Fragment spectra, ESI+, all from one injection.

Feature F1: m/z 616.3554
243.1336, Intensität 999 C11H19N2O4+
215.1387, Intensität 780 C10H19N2O3+
372.1773, Intensität 682 C16H26N3O7+
259.0918, Intensität 186 C10H15N2O6+
86.0961, Intensität 184 C5H12N+
244.1369, Intensität 155
373.1792, Intensität 153
197.1282, Intensität 119 C10H17N2O2+
485.2595, Intensität 116
245.1866, Intensität 114 C12H25N2O3+
132.1009, Intensität 109 C6H14NO2+
216.1411, Intensität 106
102.0545, Intensität 87 C4H8NO2+
120.0804, Intensität 73 C8H10N+
231.0972, Intensität 61 C9H15N2O5+
356.2165, Intensität 59 C17H30N3O5+
354.1664, Intensität 58 C16H24N3O6+
616.3558, Intensität 51 C28H50N5O10+ (precursor)
Interpretation: C28H50N5O10+; most likely C28H49N5O10 as [M+H]+. No structure assigned. tR 244 s.

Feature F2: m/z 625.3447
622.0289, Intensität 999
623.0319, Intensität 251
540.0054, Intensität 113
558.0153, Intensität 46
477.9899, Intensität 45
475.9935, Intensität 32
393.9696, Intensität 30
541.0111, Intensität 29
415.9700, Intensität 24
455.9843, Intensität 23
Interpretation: Not annotated. tR 336 s.

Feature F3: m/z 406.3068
406.3075, Intensität 999 C23H40N3O3+ (precursor)
109.0756, Intensität 445 C6H9N2+
362.3160, Intensität 345 C22H40N3O+ (CO2 lost)
170.0915, Intensität 268 C7H12N3O2+
126.1025, Intensität 257 C6H12N3+
153.0654, Intensität 232 C7H9N2O2+
360.3023, Intensität 92 C22H38N3O+ (CH2O2 lost)
363.3172, Intensität 73
124.0863, Intensität 62 C6H10N3+
96.0681, Intensität 52
110.0785, Intensität 43
171.0944, Intensität 33
364.3251, Intensität 30
95.0595, Intensität 21 C5H7N2+
97.0769, Intensität 19 C5H9N2+
388.3012, Intensität 18
125.0713, Intensität 18 C6H9N2O+
154.0657, Intensität 16
Interpretation: C23H40N3O3+; most likely C23H39N3O3 as [M+H]+. No structure assigned. tR 384 s.

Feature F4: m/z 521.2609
183.1487, Intensität 999 C10H19N2O+
136.0756, Intensität 679 C8H10NO+
311.1221, Intensität 488 C14H19N2O6+
211.1427, Intensität 333 C11H19N2O2+
521.2586, Intensität 159 C25H37N4O8+ (precursor)
249.1582, Intensität 141 C14H21N2O2+
184.1501, Intensität 119
70.0654, Intensität 113 C4H8N+
312.1284, Intensität 93
185.1645, Intensität 91 C10H21N2O+
137.0783, Intensität 88
86.0964, Intensität 85 C5H12N+
148.0578, Intensität 65
212.1457, Intensität 64
213.1587, Intensität 44 C11H21N2O2+
374.2111, Intensität 43
277.1508, Intensität 40
91.0546, Intensität 35
Interpretation: C25H37N4O8+; most likely C25H36N4O8 as [M+H]+. No structure assigned. tR 173 s.
Candidates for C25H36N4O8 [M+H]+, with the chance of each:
0.15 CCC(C)C(NC(=O)C1CCCN1)C(=O)NC(Cc1ccc(O)cc1)C(=O)NC(CCC(=O)O)C(=O)O (in silico)
0.09 CC(C)CC(NC(=O)C1CCCN1)C(=O)NC(Cc1ccc(O)cc1)C(=O)NC(CCC(=O)O)C(=O)O (in silico)
0.76 something else

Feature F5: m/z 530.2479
288.1187, Intensität 999 C11H18N3O6+
215.1399, Intensität 400 C10H19N2O3+
213.0866, Intensität 200 C9H13N2O4+
185.0909, Intensität 177 C8H13N2O3+
289.1220, Intensität 135
70.0658, Intensität 90 C4H8N+
86.0932, Intensität 76
197.1280, Intensität 60 C10H17N2O2+
243.1325, Intensität 58 C11H19N2O4+
216.1457, Intensität 51
191.0701, Intensität 49 C11H11O3+
211.1452, Intensität 30
262.1044, Intensität 30
Interpretation: Ion formula C22H36N5O10+; adduct and structure open. Class: Polypeptides. tR 82 s.

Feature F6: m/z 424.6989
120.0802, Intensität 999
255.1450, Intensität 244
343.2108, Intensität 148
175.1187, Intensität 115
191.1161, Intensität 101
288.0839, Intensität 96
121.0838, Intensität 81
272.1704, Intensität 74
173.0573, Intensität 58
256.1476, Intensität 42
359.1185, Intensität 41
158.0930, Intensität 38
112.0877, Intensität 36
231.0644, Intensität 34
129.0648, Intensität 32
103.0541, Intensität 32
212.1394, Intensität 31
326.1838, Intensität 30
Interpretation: Unassigned. tR 89 s.

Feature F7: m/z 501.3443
501.3441, Intensität 999 C28H45N4O4+ (precursor)
241.1295, Intensität 869 C10H17N4O3+
170.0920, Intensität 510 C7H12N3O2+
197.1396, Intensität 174 C9H17N4O+
126.1021, Intensität 141 C6H12N3+
224.1028, Intensität 138 C10H14N3O3+
109.0770, Intensität 126 C6H9N2+
153.0653, Intensität 111 C7H9N2O2+
242.1334, Intensität 90
180.1118, Intensität 77 C9H14N3O+
457.3524, Intensität 48 C27H45N4O2+ (CO2 lost)
171.0939, Intensität 39
168.1139, Intensität 37
96.0673, Intensität 30
162.1055, Intensität 30
124.0855, Intensität 24
194.0929, Intensität 23
79.0555, Intensität 18
Interpretation: C28H45N4O4+; most likely C28H44N4O4 as [M+H]+. No structure assigned. Class: Carboxylic acids and derivatives. tR 374 s.
Candidates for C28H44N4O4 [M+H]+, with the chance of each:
0.23 CCC=CCC=CCC=CCCCCCCCC(=O)NCCC(=O)NC(Cc1cncn1C)C(=O)O (in silico)
0.77 something else

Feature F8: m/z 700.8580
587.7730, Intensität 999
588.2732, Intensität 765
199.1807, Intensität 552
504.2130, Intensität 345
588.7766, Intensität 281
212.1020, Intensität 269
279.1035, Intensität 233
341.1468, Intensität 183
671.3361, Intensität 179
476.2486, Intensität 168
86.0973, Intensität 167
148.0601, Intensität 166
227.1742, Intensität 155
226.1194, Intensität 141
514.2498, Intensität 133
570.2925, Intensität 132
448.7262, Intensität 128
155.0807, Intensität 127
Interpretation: No confident match or formula. tR 204 s.

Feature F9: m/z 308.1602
120.0799, Intensität 999 C8H10N+ (C7H12N2O4 lost)
114.0543, Intensität 658 C5H8NO2+ (C10H14N2O2 lost)
166.0859, Intensität 442 C9H12NO2+ (C6H10N2O2 lost)
247.1093, Intensität 310
129.1009, Intensität 247
143.0807, Intensität 162 C6H11N2O2+ (C9H11NO2 lost)
188.0699, Intensität 137 C11H10NO2+ (C4H12N2O2 lost)
131.0492, Intensität 113 C9H7O+ (C6H15N3O3 lost)
84.0803, Intensität 111 C5H10N+
237.1239, Intensität 95 C12H17N2O3+ (C3H5NO lost)
149.0576, Intensität 86
121.0827, Intensität 85
146.0587, Intensität 78 C9H8NO+ (C6H14N2O3 lost)
110.0736, Intensität 63
86.0965, Intensität 62 C5H12N+
191.1176, Intensität 56 C11H15N2O+ (C4H7NO3 lost)
107.0489, Intensität 55 C7H7O+
161.0899, Intensität 55
Interpretation: C15H22N3O4+; most likely C15H21N3O4 as [M+H]+. No structure assigned. tR 97 s.
Candidates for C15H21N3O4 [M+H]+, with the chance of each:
0.18 NCCC(=O)NCCC(=O)NC(Cc1ccccc1)C(=O)O (in silico)
0.03 CC(NC(=O)CCN)C(=O)NC(Cc1ccccc1)C(=O)O (in silico)
0.79 something else

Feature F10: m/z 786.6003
184.0725, Intensität 999 C5H15NO4P+
786.6038, Intensität 134 C44H85NO8P+ (precursor)
605.5568, Intensität 116 C36H78O4P+ (C8H7NO4 lost)
185.0760, Intensität 113
124.9995, Intensität 59 C2H6O4P+
606.5591, Intensität 42
Interpretation: Level 3: PC 36:2 | C44H84NO8P | [M+H]+. Only the total of carbons and double bonds is known. tR 405 s.

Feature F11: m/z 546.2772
344.1453, Intensität 999 C14H22N3O7+
201.1227, Intensität 553 C9H17N2O3+
229.1175, Intensität 389 C10H17N2O4+
86.0966, Intensität 346 C5H12N+
345.1474, Intensität 186
231.0604, Intensität 135 C8H11N2O6+
203.1386, Intensität 90 C9H19N2O3+
429.2331, Intensität 85 C19H33N4O7+ (C4H7NO3 lost)
203.0658, Intensität 66 C7H11N2O5+
245.0766, Intensität 64 C9H13N2O6+
272.1611, Intensität 53
230.1217, Intensität 50
202.1263, Intensität 49
183.1120, Intensität 49 C9H15N2O2+
411.2235, Intensität 47
457.2286, Intensität 45 C20H33N4O8+ (C3H7NO2 lost)
326.1354, Intensität 39
316.1501, Intensität 38
Interpretation: C23H40N5O10+; most likely C23H39N5O10 as [M+H]+. No structure assigned. tR 185 s.

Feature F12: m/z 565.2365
205.1177, Intensität 999 C8H17N2O4+
100.0753, Intensität 457 C5H10NO+
142.0864, Intensität 350 C7H12NO2+
255.0972, Intensität 218 C11H15N2O5+
120.0806, Intensität 194
159.1126, Intensität 180 C7H15N2O2+
315.1175, Intensität 173 C13H19N2O7+
163.1068, Intensität 154 C6H15N2O3+
273.1056, Intensität 151
145.0970, Intensität 142 C6H13N2O2+
206.1215, Intensität 127
187.0713, Intensität 109
333.1290, Intensität 107 C13H21N2O8+
519.2272, Intensität 97 C21H35N4O11+ (CH2O2 lost)
565.2340, Intensität 93 C22H37N4O13+ (precursor)
334.1377, Intensität 83
297.1054, Intensität 78
201.0867, Intensität 74
Interpretation: Level 3: C22H36N4O13 | [M+H]+ | Aerobactin or isomer | CC(=O)N(O)CCCCC(NC(=O)CC(O)(CC(=O)NC(CCCCN(O)C(C)=O)C(=O)O)C(=O)O)C(=O)O. tR 172 s.

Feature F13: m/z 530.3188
229.1182, Intensität 999 C10H17N2O4+
86.0969, Intensität 637 C5H12N+
201.1233, Intensität 624 C9H17N2O3+
342.2031, Intensität 359
199.1805, Intensität 234 C11H23N2O+
189.1209, Intensität 228
114.0552, Intensität 158 C5H8NO2+
230.1235, Intensität 154
227.1758, Intensität 148 C12H23N2O2+
202.1238, Intensität 128
171.1114, Intensität 123 C8H15N2O2+
314.2151, Intensität 115
343.2054, Intensität 101
120.0798, Intensität 101 C8H10N+
129.1014, Intensität 92
136.0751, Intensität 88 C8H10NO+
87.0993, Intensität 85
183.1129, Intensität 80 C9H15N2O2+
Interpretation: C24H44N5O8+; most likely C24H43N5O8 as [M+H]+. No structure assigned. tR 237 s.

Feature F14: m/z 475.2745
199.1797, Intensität 999 C11H23N2O+
249.1065, Intensität 940 C9H17N2O6+
148.0591, Intensität 618 C5H10NO4+
86.0966, Intensität 584 C5H12N+
227.1749, Intensität 356 C12H23N2O2+
231.0990, Intensität 257
344.1810, Intensität 207 C15H26N3O6+ (C6H13NO2 lost)
215.1372, Intensität 168 C10H19N2O3+
457.2647, Intensität 135 C21H37N4O7+ (H2O lost)
259.0910, Intensität 133 C10H15N2O6+
129.1020, Intensität 132
200.1814, Intensität 115
187.1433, Intensität 112 C9H19N2O2+
208.1082, Intensität 112 C10H14N3O2+
185.0928, Intensität 105 C8H13N2O3+
227.1056, Intensität 105 C15H15O2+
247.1279, Intensität 105 C10H19N2O5+
230.0768, Intensität 105 C8H12N3O5+
Interpretation: C21H39N4O8+; most likely C21H38N4O8 as [M+H]+. No structure assigned. tR 173 s.
Candidates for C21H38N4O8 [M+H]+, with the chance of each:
0.14 CCC(C)C(N)C(=O)NC(CC(C)C)C(=O)NC(C(=O)NC(CCC(=O)O)C(=O)O)C(C)O
0.08 CCC(C)C(N)C(=O)NC(C(=O)NC(C(=O)NC(CCC(=O)O)C(=O)O)C(C)O)C(C)CC (in silico)
0.03 CCC(C)C(NC(=O)C(N)CC(C)C)C(=O)NC(C(=O)NC(CCC(=O)O)C(=O)O)C(C)O (in silico)
0.75 something else

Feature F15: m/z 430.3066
430.3065, Intensität 999 C25H40N3O3+ (precursor)
386.3181, Intensität 344 C24H40N3O+ (CO2 lost)
109.0747, Intensität 291 C6H9N2+
170.0919, Intensität 198 C7H12N3O2+
153.0630, Intensität 184
137.0206, Intensität 123
126.1014, Intensität 100 C6H12N3+
387.3206, Intensität 97
384.2996, Intensität 93 C24H38N3O+ (CH2O2 lost)
294.1462, Intensität 64
277.1196, Intensität 56
96.0673, Intensität 54
Interpretation: C25H40N3O3+; most likely C25H39N3O3 as [M+H]+. No structure assigned. tR 379 s.

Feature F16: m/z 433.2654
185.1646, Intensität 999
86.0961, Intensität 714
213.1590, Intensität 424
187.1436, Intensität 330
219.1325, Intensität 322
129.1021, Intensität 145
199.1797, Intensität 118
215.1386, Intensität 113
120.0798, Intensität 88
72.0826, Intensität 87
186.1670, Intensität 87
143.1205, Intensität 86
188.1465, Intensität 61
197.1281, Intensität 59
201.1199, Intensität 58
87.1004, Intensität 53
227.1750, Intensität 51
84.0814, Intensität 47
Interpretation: Unknown. tR 184 s.

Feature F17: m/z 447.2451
173.1281, Intensität 999 C8H17N2O2+
201.1225, Intensität 282 C9H17N2O3+
247.1274, Intensität 221 C10H19N2O5+
86.0957, Intensität 159 C5H12N+
120.0797, Intensität 123 C8H10N+
174.1321, Intensität 85
129.1015, Intensität 81
287.0918, Intensität 63
84.0456, Intensität 54
101.0717, Intensität 48 C4H9N2O+
245.1130, Intensität 44 C10H17N2O5+
132.0995, Intensität 42
116.0680, Intensität 39
187.0670, Intensität 39
243.1355, Intensität 39
Interpretation: C19H35N4O8+; most likely C19H34N4O8 as [M+H]+. No structure assigned. tR 76 s.

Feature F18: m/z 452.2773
311.2595, Intensität 999 C19H35O3+ (C2H8NO4P lost)
280.2643, Intensität 168 C18H34NO+ (C3H9O6P lost)
312.2609, Intensität 145
121.1015, Intensität 55 C9H13+
281.2656, Intensität 55
184.0731, Intensität 52 C5H15NO4P+
237.2214, Intensität 40
135.1179, Intensität 39
Interpretation: Ion formula C21H43NO7P+; adduct and structure open. Class: Glycerophospholipids. tR 394 s.

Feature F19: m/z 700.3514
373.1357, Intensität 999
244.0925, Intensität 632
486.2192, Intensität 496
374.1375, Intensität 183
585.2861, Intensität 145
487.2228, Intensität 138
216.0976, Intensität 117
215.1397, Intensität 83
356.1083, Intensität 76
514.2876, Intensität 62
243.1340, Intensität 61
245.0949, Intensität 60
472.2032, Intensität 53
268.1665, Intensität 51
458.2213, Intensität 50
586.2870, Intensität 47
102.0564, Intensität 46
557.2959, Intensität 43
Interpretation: Unassigned. tR 211 s.

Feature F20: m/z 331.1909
215.1060, Intensität 999 C14H15O2+ (C6H12O2 lost)
285.1857, Intensität 526 C19H25O2+ (CH2O2 lost)
243.1375, Intensität 359 C16H19O2+ (C4H8O2 lost)
225.1271, Intensität 336 C16H17O+ (C4H10O3 lost)
267.1739, Intensität 299 C19H23O+ (CH2O2 + H2O lost)
191.1077, Intensität 286 C12H15O2+ (C8H12O2 lost)
173.0610, Intensität 250
197.0965, Intensität 210 C14H13O+ (C6H14O3 lost)
217.1197, Intensität 123
205.1225, Intensität 121 C13H17O2+ (C7H10O2 lost)
229.1230, Intensität 97 C15H17O2+ (C5H10O2 lost)
216.1108, Intensität 90
149.0596, Intensität 82 C9H9O2+ (C11H18O2 lost)
286.1899, Intensität 78
183.0816, Intensität 78
211.1115, Intensität 73 C15H15O+ (C5H12O3 lost)
268.1767, Intensität 73
187.0780, Intensität 72
Interpretation: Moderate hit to carnosol, CC(C)c1cc2c(c(O)c1O)C13CCCC(C)(C)C1CC2OC3=O; C20H26O4 as [M+H]+. The formula is firmer than the structure. tR 397 s.

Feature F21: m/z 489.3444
156.0766, Intensität 999 C6H10N3O2+
110.0713, Intensität 728 C5H8N3+
489.3454, Intensität 235 C27H45N4O4+ (precursor)
210.0863, Intensität 168 C9H12N3O3+
227.1136, Intensität 143 C9H15N4O3+
164.0806, Intensität 91 C8H10N3O+
181.1060, Intensität 83
157.0796, Intensität 82
334.2756, Intensität 70 C21H36NO2+ (C6H9N3O2 lost)
292.2630, Intensität 58 C19H34NO+ (C8H11N3O3 lost)
152.0799, Intensität 38
263.2350, Intensität 38
111.0736, Intensität 35
122.0735, Intensität 35
275.2404, Intensität 32
182.0974, Intensität 29
93.0445, Intensität 28
95.0859, Intensität 28
Interpretation: C27H45N4O4+; most likely C27H44N4O4 as [M+H]+. No structure assigned. tR 391 s.

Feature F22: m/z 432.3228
432.3228, Intensität 999 C25H42N3O3+ (precursor)
109.0754, Intensität 292 C6H9N2+
388.3345, Intensität 249 C24H42N3O+ (CO2 lost)
170.0923, Intensität 235 C7H12N3O2+
153.0661, Intensität 195 C7H9N2O2+
126.1021, Intensität 72 C6H12N3+
389.3356, Intensität 69
386.3163, Intensität 55 C24H40N3O+ (CH2O2 lost)
124.0872, Intensität 50 C6H10N3+
137.0259, Intensität 42
96.0685, Intensität 39
97.0747, Intensität 33 C5H9N2+
154.0688, Intensität 30
294.1439, Intensität 25
414.3170, Intensität 24
387.3210, Intensität 23
Interpretation: C25H42N3O3+; most likely C25H41N3O3 as [M+H]+. No structure assigned. tR 399 s.

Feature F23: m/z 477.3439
241.1292, Intensität 999 C10H17N4O3+
477.3445, Intensität 990 C26H45N4O4+ (precursor)
170.0918, Intensität 608 C7H12N3O2+
197.1395, Intensität 231 C9H17N4O+
109.0755, Intensität 160 C6H9N2+
224.1030, Intensität 155 C10H14N3O3+
242.1325, Intensität 140
126.1019, Intensität 130 C6H12N3+
153.0655, Intensität 107 C7H9N2O2+
180.1119, Intensität 76 C9H14N3O+
171.0951, Intensität 61
168.1133, Intensität 49 C8H14N3O+
433.3513, Intensität 45 C25H45N4O2+ (CO2 lost)
124.0872, Intensität 45 C6H10N3+
198.1417, Intensität 37
212.1052, Intensität 30
266.2489, Intensität 29
225.1062, Intensität 26
Interpretation: C26H45N4O4+; most likely C26H44N4O4 as [M+H]+. No structure assigned. tR 379 s.
Candidates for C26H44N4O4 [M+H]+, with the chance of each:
0.22 CCCCCCC=CCCCCCCCC(=O)NCCC(=O)NC(Cc1cncn1C)C(=O)O (in silico)
0.78 something else

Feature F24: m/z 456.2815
200.1387, Intensität 999 C9H18N3O2+
228.1335, Intensität 319 C10H18N3O3+
86.0959, Intensität 151 C5H12N+
201.1408, Intensität 121
183.1126, Intensität 111 C9H15N2O2+
155.1179, Intensität 104 C8H15N2O+
183.1503, Intensität 94 C10H19N2O+
116.0708, Intensität 88 C5H10NO2+
141.1022, Intensität 78 C7H13N2O+
229.1518, Intensität 68
341.2182, Intensität 56 C16H29N4O4+ (C5H9NO2 lost)
129.1027, Intensität 54
422.2268, Intensität 51
221.1286, Intensität 49 C12H17N2O2+
266.1471, Intensität 46
185.0878, Intensität 44
120.0799, Intensität 42 C8H10N+
308.1603, Intensität 36
Interpretation: C21H38N5O6+; most likely C21H37N5O6 as [M+H]+. No structure assigned. tR 221 s.
Candidates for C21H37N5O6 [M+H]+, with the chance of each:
0.05 CC(C)CC(NC(=O)C(N)CC(N)=O)C(=O)NC(CC(C)C)C(=O)N1CCCC1C(=O)O (in silico)
0.04 CCC(C)C(NC(=O)C(N)CC(N)=O)C(=O)NC(CC(C)C)C(=O)N1CCCC1C(=O)O (in silico)
0.03 CCC(C)C(NC(=O)C(CC(C)C)NC(=O)C(N)CC(N)=O)C(=O)N1CCCC1C(=O)O (in silico)
0.88 something else

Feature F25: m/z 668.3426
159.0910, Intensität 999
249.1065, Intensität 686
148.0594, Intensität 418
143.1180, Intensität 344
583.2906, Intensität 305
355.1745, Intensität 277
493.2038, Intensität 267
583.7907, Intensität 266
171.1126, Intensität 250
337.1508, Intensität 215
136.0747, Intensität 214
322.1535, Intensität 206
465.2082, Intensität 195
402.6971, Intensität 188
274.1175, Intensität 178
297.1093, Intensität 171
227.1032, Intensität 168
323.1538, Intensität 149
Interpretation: Unknown. tR 221 s.

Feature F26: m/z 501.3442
501.3444, Intensität 999 C28H45N4O4+ (precursor)
241.1289, Intensität 704 C10H17N4O3+
170.0919, Intensität 425 C7H12N3O2+
499.3288, Intensität 395
197.1409, Intensität 154
242.1304, Intensität 105
180.1133, Intensität 101 C9H14N3O+
224.1034, Intensität 95 C10H14N3O3+
348.2511, Intensität 64 C21H34NO3+ (C7H11N3O lost)
153.0661, Intensität 63 C7H9N2O2+
126.1022, Intensität 62 C6H12N3+
455.3404, Intensität 51 C27H43N4O2+ (CH2O2 lost)
171.0945, Intensität 50
124.0852, Intensität 46
168.1131, Intensität 44 C8H14N3O+
109.0763, Intensität 42 C6H9N2+
457.3580, Intensität 34
212.1042, Intensität 34
Interpretation: C28H45N4O4+; most likely C28H44N4O4 as [M+H]+. No structure assigned. tR 378 s.
Candidates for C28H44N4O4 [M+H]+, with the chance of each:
0.23 CCC=CCC=CCC=CCCCCCCCC(=O)NCCC(=O)NC(Cc1cncn1C)C(=O)O (in silico)
0.77 something else

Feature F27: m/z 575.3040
217.0810, Intensität 999
330.1655, Intensität 801 C14H24N3O6+
147.0755, Intensität 634 C5H11N2O3+
246.1431, Intensität 383 C10H20N3O4+
86.0953, Intensität 302 C5H12N+
189.0853, Intensität 263
429.2336, Intensität 191 C19H33N4O7+ (C5H10N2O3 lost)
573.3427, Intensität 180
171.0765, Intensität 149 C7H11N2O3+
229.1192, Intensität 144
331.1695, Intensität 144
201.1228, Intensität 143 C9H17N2O3+
302.1745, Intensität 136 C18H24NO3+
130.0487, Intensität 130 C5H8NO3+
401.2385, Intensität 83
218.0851, Intensität 79
284.1650, Intensität 71 C18H22NO2+
247.1443, Intensität 61
Interpretation: C24H43N6O10+; most likely C24H42N6O10 as [M+H]+. No structure assigned. tR 101 s.

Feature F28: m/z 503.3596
503.3597, Intensität 999 C28H47N4O4+ (precursor)
241.1289, Intensität 902 C10H17N4O3+
170.0923, Intensität 506 C7H12N3O2+
197.1391, Intensität 220 C9H17N4O+
224.1025, Intensität 141 C10H14N3O3+
109.0756, Intensität 111 C6H9N2+
242.1320, Intensität 108
153.0651, Intensität 106 C7H9N2O2+
126.1021, Intensität 101 C6H12N3+
180.1129, Intensität 79 C9H14N3O+
459.3694, Intensität 51 C27H47N4O2+ (CO2 lost)
171.0944, Intensität 39
168.1115, Intensität 35
124.0860, Intensität 29
198.1428, Intensität 27
212.1033, Intensität 23
194.0929, Intensität 23
96.0674, Intensität 19
Interpretation: C28H47N4O4+; most likely C28H46N4O4 as [M+H]+. No structure assigned. tR 392 s.
Candidates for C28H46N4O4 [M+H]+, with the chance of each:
0.22 CCCCCC=CCC=CCCCCCCCC(=O)NCCC(=O)NC(Cc1cncn1C)C(=O)O (in silico)
0.78 something else

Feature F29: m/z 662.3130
267.1084, Intensität 999
662.3154, Intensität 829 C30H44N7O10+ (precursor)
110.0709, Intensität 519 C5H8N3+
239.1130, Intensität 438
368.1565, Intensität 350
249.0964, Intensität 212
481.2394, Intensität 190
306.1203, Intensität 157 C13H16N5O4+
221.1057, Intensität 147 C15H13N2+
194.0929, Intensität 116 C9H12N3O2+
295.1638, Intensität 103
350.1514, Intensität 97
369.1540, Intensität 89
644.2983, Intensität 88 C30H42N7O9+ (H2O lost)
453.2492, Intensität 87
268.1100, Intensität 80
463.2216, Intensität 79
187.1455, Intensität 71
Interpretation: C30H44N7O10+; most likely C30H43N7O10 as [M+H]+. No structure assigned. tR 156 s.
Candidates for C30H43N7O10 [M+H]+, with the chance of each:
0.15 CC(C)CC(NC(=O)C(NC(=O)C(CCC(=O)O)NC(=O)C(N)Cc1cnc[nH]1)C(C)O)C(=O)NC(Cc1ccc(O)cc1)C(=O)O (in silico)
0.85 something else

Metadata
Source given for the study: food metagenome
MS platform: maXis
Method: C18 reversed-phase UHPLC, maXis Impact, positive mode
Material: turkey
Extract: ethanol
Project: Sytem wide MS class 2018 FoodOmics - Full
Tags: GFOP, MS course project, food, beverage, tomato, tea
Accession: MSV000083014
